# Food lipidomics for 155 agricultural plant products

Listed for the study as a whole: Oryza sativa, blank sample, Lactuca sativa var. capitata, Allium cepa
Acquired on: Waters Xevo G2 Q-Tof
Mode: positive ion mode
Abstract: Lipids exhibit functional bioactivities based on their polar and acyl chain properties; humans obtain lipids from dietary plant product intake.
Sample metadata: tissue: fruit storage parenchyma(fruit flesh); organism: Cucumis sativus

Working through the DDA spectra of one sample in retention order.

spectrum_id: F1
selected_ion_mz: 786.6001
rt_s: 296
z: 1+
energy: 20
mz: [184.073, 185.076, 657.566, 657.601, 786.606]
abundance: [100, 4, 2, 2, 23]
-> Lipid: PC 36:2 (C44H84NO8P, [M+H]+).
Peak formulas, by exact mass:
  786.606: C44H85NO8P+ (precursor)
  184.073: C5H15NO4P+

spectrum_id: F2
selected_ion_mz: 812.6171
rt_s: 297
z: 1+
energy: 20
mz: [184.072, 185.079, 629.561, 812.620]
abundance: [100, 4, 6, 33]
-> phosphatidylcholine; PC 38:3; C46H86NO8P; [M+H]+.
Peak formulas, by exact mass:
  812.620: C46H87NO8P+ (precursor)
  184.072: C5H15NO4P+

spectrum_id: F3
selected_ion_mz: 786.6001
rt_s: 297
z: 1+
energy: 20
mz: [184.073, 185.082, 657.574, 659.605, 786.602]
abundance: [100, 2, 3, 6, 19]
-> phosphatidylcholine; PC 36:2; C44H84NO8P; [M+H]+.
Peak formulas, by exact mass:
  786.602: C44H85NO8P+ (precursor)
  184.073: C5H15NO4P+

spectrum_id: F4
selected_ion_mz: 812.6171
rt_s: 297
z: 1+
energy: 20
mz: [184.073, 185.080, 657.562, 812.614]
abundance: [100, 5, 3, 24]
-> Likely formula C46H86NO8P ([M+H]+, ion C46H87NO8P+). Class: Glycerophospholipids.
Peak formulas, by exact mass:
  812.614: C46H87NO8P+ (precursor)
  185.080: C9H13O4+
  184.073: C5H15NO4P+

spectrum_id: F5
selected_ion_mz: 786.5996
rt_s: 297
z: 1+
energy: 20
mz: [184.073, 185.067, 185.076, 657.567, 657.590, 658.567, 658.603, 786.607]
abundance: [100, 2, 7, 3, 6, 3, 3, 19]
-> PC 36:2, C44H84NO8P, [M+H]+; phosphatidylcholine by its class-specific fragments. Only the total of carbons and double bonds is known.
Peak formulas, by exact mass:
  786.607: C44H85NO8P+ (precursor)
  184.073: C5H15NO4P+
